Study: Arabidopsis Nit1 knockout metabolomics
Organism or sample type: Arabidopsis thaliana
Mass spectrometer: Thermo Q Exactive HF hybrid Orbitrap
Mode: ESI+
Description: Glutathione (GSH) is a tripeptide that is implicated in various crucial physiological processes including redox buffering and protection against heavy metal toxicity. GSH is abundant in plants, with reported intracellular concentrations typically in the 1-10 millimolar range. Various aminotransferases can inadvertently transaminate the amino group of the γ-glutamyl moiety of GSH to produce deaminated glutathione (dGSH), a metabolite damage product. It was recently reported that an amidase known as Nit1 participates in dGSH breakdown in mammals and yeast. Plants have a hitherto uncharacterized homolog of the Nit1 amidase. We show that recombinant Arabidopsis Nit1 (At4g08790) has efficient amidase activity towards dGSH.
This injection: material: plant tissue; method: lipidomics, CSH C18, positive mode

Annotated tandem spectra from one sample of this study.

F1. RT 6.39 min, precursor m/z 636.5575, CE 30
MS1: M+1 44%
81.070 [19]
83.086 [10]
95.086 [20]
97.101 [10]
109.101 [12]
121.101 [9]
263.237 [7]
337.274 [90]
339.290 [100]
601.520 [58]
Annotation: Lipid: DG 18:1_18:2 (C39H70O5, [M+NH4]+). Chain lengths come from the fragments; sn-positions and double-bond positions are open.
Fragment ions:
601.520 C39H69O4+ (H2O + NH3 lost)
339.290 C21H39O3+
337.274 C21H37O3+
263.237 C18H31O+
121.101 C9H13+
109.101 C8H13+
97.101 C7H13+
95.086 C7H11+
83.086 C6H11+
81.070 C6H9+

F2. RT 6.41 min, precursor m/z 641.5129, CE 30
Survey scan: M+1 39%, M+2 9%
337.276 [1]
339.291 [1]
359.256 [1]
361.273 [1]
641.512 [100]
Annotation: Ion C39H70NaO5+, likely [M+Na]+ of C39H70O5; structure open. Confidence 0.96.
Fragment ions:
641.512 C39H70NaO5+ precursor
361.273 C21H38NaO3+
359.256 C21H36NaO3+
339.291 C21H39O3+

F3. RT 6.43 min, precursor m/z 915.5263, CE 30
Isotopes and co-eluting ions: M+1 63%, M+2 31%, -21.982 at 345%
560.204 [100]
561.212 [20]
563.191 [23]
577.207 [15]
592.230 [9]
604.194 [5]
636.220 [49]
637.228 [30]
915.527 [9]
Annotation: Unknown.

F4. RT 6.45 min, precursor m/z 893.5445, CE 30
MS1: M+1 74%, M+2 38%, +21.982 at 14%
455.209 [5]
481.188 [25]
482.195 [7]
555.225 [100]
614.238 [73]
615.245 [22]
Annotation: No annotation.

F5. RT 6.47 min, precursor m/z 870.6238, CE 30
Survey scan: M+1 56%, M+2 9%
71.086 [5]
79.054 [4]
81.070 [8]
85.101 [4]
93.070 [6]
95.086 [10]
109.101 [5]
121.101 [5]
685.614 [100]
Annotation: [M+H]+ of PS 42:3, C48H88NO10P (rule-based lipid annotation). Only the total of carbons and double bonds is known.
Fragment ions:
685.614 C45H81O4+
121.101 C9H13+
109.101 C8H13+
95.086 C7H11+
93.070 C7H9+
85.101 C6H13+
81.070 C6H9+
79.054 C6H7+
71.086 C5H11+

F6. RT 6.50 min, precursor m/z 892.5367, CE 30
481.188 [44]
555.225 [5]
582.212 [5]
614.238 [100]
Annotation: Unassigned.

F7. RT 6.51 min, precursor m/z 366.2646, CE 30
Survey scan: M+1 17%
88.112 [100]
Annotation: Tentative composition C21H36NO4+. Confidence 0.79.
Fragment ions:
88.112 C5H14N+

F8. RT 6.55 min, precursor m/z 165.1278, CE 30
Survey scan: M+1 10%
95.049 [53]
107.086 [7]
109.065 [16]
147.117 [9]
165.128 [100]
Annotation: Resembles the [M+H]+ spectrum of Cashmeran (CC1C(C)(C)C2=C(C(=O)CCC2)C1(C)C, m/z 207.1743); the precursor differs by -C3H6. 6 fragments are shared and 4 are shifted. Ion C11H17O+, neutral C11H16O. The link is tentative.
Fragment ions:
165.128 C11H17O+ precursor
147.117 C11H15+ (H2O lost)
109.065 C7H9O+ (C4H8 lost)
107.086 C8H11+ (C3H6O lost)
95.049 C6H7O+ (C5H10 lost)

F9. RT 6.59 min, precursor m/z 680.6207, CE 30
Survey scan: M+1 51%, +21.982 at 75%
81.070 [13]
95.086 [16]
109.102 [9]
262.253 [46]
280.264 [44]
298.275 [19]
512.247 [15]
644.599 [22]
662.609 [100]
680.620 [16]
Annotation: Ion C42H82NO5+, likely [M+H]+ of C42H81NO5; structure open. Confidence 0.99.
Fragment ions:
680.620 C42H82NO5+ precursor
662.609 C42H80NO4+ (H2O lost)
644.599 C42H78NO3+ (2 H2O lost)
298.275 C18H36NO2+
280.264 C18H34NO+
262.253 C18H32N+
109.102 C8H13+
95.086 C7H11+
81.070 C6H9+

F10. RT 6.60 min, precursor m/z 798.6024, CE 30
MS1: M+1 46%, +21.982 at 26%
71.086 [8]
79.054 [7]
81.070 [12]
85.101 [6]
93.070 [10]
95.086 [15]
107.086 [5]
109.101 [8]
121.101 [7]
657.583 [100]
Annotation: Lipid: PE 40:3 (C45H84NO8P, [M+H]+).
Fragment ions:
657.583 C43H77O4+
121.101 C9H13+
109.101 C8H13+
107.086 C8H11+
95.086 C7H11+
93.070 C7H9+
85.101 C6H13+
81.070 C6H9+
79.054 C6H7+
71.086 C5H11+

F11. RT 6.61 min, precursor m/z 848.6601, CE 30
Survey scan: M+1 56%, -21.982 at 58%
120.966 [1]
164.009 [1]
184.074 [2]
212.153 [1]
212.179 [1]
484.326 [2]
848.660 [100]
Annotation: Not annotated.

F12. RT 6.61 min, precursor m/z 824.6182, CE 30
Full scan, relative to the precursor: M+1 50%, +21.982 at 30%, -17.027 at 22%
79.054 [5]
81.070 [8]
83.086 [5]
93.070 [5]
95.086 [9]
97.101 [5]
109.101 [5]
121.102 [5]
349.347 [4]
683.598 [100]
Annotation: Level 3: PE 42:4 | C47H86NO8P | [M+H]+. Only the total of carbons and double bonds is known.
Fragment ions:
683.598 C45H79O4+
349.347 C24H45O+
121.102 C9H13+
109.101 C8H13+
97.101 C7H13+
95.086 C7H11+
93.070 C7H9+
83.086 C6H11+
81.070 C6H9+
79.054 C6H7+

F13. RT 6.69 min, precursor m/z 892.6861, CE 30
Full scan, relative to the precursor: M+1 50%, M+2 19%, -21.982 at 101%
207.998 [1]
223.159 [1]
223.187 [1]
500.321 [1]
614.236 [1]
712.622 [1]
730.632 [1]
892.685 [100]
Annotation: Ion C50H95NNaO10+, likely [M+Na]+ of C50H95NO10; structure open. Confidence 0.96.
Fragment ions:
892.685 C50H95NNaO10+ precursor
730.632 C44H85NNaO5+
712.622 C44H83NNaO4+
500.321 C24H47NNaO8+

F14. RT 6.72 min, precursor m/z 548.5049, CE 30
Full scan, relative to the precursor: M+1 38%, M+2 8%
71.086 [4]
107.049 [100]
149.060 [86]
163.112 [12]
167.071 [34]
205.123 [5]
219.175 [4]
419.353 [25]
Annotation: Ion formula C35H66NO3+; adduct and structure open. Likely class: Fatty Acyls. Confidence 0.99.
Fragment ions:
419.353 C27H47O3+
219.175 C15H23O+
205.123 C13H17O2+
167.071 C9H11O3+
163.112 C11H15O+
149.060 C9H9O2+
107.049 C7H7O+
71.086 C5H11+

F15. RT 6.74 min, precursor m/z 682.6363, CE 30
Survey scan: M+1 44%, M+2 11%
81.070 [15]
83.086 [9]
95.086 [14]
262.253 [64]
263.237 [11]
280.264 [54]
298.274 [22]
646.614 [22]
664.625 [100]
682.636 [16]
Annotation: Ion formula C42H84NO5+; adduct and structure open. Confidence 1.00.
Fragment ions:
682.636 C42H84NO5+ precursor
664.625 C42H82NO4+ (H2O lost)
646.614 C42H80NO3+ (2 H2O lost)
298.274 C18H36NO2+
280.264 C18H34NO+
263.237 C18H31O+
262.253 C18H32N+
95.086 C7H11+
83.086 C6H11+
81.070 C6H9+

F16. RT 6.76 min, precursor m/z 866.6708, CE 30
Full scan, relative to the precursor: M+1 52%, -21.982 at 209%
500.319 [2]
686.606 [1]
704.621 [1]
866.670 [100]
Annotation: Ion C48H93NNaO10+, likely [M+Na]+ of C48H93NO10; structure open. Confidence 0.97.
Fragment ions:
866.670 C48H93NNaO10+ precursor
704.621 C44H82NO5+
686.606 C42H81NNaO4+
500.319 C24H47NNaO8+

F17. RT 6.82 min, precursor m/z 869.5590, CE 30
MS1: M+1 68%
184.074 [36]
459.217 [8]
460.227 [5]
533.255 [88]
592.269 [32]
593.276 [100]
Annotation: Unknown.

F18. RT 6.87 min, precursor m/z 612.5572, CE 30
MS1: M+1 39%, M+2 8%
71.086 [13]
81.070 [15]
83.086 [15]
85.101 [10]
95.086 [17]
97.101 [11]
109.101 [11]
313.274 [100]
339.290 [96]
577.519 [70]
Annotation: [M+NH4]+ of DG 16:0_18:1, C37H70O5 (rule-based lipid annotation). Double-bond positions are not determined.
Fragment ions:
577.519 C37H69O4+ (H2O + NH3 lost)
339.290 C21H39O3+
313.274 C19H37O3+
109.101 C8H13+
97.101 C7H13+
95.086 C7H11+
85.101 C6H13+
83.086 C6H11+
81.070 C6H9+
71.086 C5H11+

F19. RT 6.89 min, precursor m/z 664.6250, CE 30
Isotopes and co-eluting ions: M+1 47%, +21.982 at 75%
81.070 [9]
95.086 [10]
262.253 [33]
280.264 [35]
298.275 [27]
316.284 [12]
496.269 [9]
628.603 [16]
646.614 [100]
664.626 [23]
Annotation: Ion formula C42H82NO4+; adduct and structure open. Confidence 1.00.
Fragment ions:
664.626 C42H82NO4+ precursor
646.614 C42H80NO3+ (H2O lost)
628.603 C42H78NO2+ (2 H2O lost)
316.284 C18H38NO3+
298.275 C18H36NO2+
280.264 C18H34NO+
262.253 C18H32N+
95.086 C7H11+
81.070 C6H9+

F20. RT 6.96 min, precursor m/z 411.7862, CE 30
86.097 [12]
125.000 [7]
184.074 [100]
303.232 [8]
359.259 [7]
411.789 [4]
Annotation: No annotation.

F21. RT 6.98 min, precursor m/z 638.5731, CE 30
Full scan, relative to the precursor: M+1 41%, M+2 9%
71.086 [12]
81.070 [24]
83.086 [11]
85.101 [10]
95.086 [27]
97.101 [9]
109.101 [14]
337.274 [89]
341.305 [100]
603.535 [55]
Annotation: Lipid: DG 18:0_18:2 (C39H72O5, [M+NH4]+). Double-bond positions are not determined.
Fragment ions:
603.535 C39H71O4+ (H2O + NH3 lost)
341.305 C21H41O3+
337.274 C21H37O3+
109.101 C8H13+
97.101 C7H13+
95.086 C7H11+
85.101 C6H13+
83.086 C6H11+
81.070 C6H9+
71.086 C5H11+

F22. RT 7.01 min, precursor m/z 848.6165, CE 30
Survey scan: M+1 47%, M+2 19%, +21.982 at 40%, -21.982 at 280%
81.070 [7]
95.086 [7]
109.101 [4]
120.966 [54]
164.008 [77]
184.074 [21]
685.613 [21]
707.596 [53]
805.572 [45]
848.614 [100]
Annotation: Ion formula C47H88NNaO8P+; adduct and structure open. Another ion of the same compound would help confirm this. Confidence 0.97.
Fragment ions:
848.614 C47H88NNaO8P+ precursor
805.572 C45H83NaO8P+ (C2H5N lost)
707.596 C45H80NaO4+
164.008 C2H8NNaO4P+
109.101 C8H13+
95.086 C7H11+
81.070 C6H9+

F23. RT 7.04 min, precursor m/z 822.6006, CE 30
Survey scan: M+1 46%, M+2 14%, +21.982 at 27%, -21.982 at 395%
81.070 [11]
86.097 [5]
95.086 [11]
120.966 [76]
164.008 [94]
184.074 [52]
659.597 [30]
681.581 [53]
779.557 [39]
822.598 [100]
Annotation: Ion formula C45H86NNaO8P+; adduct and structure open. Confidence 0.92.
Fragment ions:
822.598 C45H86NNaO8P+ precursor
779.557 C43H81NaO8P+ (C2H5N lost)
164.008 C2H8NNaO4P+
95.086 C7H11+
86.097 C5H12N+
81.070 C6H9+

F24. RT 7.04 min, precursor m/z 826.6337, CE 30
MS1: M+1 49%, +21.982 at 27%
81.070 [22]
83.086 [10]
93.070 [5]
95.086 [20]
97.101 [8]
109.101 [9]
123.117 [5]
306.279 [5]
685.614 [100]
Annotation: Lipid: PE 42:3 (C47H88NO8P, [M+H]+). Only the total of carbons and double bonds is known.
Fragment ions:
685.614 C45H81O4+
306.279 C20H36NO+
123.117 C9H15+
109.101 C8H13+
97.101 C7H13+
95.086 C7H11+
93.070 C7H9+
83.086 C6H11+
81.070 C6H9+

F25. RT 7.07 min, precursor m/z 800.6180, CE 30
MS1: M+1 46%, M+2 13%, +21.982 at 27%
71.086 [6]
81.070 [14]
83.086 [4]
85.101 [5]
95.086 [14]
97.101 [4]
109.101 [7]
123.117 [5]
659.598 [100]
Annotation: Level 3: PE 40:2 | C45H86NO8P | [M+H]+. Only the total of carbons and double bonds is known.
Fragment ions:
659.598 C43H79O4+
123.117 C9H15+
109.101 C8H13+
97.101 C7H13+
95.086 C7H11+
85.101 C6H13+
83.086 C6H11+
81.070 C6H9+
71.086 C5H11+

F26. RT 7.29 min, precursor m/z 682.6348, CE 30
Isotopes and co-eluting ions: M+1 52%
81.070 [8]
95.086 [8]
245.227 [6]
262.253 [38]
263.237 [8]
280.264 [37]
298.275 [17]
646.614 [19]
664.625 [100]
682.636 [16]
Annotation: Ion C42H84NO5+, likely [M+H]+ of C42H83NO5; structure open. Confidence 0.99.
Fragment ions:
682.636 C42H84NO5+ precursor
664.625 C42H82NO4+ (H2O lost)
646.614 C42H80NO3+ (2 H2O lost)
298.275 C18H36NO2+
280.264 C18H34NO+
263.237 C18H31O+
262.253 C18H32N+
245.227 C18H29+
95.086 C7H11+
81.070 C6H9+

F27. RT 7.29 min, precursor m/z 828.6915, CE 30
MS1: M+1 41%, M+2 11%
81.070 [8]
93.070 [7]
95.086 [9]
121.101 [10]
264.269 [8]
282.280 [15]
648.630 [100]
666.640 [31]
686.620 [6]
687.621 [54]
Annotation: [M+H]+ of HexCer 42:1;O3, C48H93NO9. Confidence 0.94.
Fragment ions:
666.640 C42H84NO4+
648.630 C42H82NO3+
282.280 C18H36NO+
264.269 C18H34N+
121.101 C9H13+
95.086 C7H11+
93.070 C7H9+
81.070 C6H9+

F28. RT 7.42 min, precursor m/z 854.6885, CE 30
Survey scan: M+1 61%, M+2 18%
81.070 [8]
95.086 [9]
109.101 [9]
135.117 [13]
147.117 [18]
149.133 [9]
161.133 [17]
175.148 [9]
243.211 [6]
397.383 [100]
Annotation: C53H88O7, [M+NH4]+: *OCC1OC(OC2CCC3(C)C(=CCC4C3CCC3(C)C(C(C)CCC(CC)C(C)C)CCC43)C2)C(O)C(O)C1O with * = one 18:3 acyl chain or an isomer (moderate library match).
Fragment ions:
397.383 C29H49+
243.211 C18H27+
175.148 C13H19+
161.133 C12H17+
149.133 C11H17+
147.117 C11H15+
135.117 C10H15+
109.101 C8H13+

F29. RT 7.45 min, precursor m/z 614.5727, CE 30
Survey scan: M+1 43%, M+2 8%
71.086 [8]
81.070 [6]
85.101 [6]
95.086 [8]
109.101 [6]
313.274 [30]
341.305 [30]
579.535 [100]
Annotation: Fragments are those of a diacylglycerol. Mass fits DG 16:0_18:0, C37H72O5, as [M+NH4]+. The spectrum gives chain length, not branching or attachment site.
Fragment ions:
579.535 C37H71O4+ (H2O + NH3 lost)
341.305 C21H41O3+
313.274 C19H37O3+
109.101 C8H13+
95.086 C7H11+
85.101 C6H13+
81.070 C6H9+
71.086 C5H11+

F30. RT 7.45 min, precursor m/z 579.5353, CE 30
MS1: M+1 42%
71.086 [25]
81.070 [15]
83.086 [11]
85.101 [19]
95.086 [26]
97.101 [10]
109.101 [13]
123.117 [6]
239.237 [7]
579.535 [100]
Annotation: Ion formula C37H71O4+; adduct and structure open. Likely class: Glycerolipids. Confidence 1.00.
Fragment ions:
579.535 C37H71O4+ precursor
239.237 C16H31O+
123.117 C9H15+
109.101 C8H13+
97.101 C7H13+
95.086 C7H11+
85.101 C6H13+
83.086 C6H11+
81.070 C6H9+
71.086 C5H11+
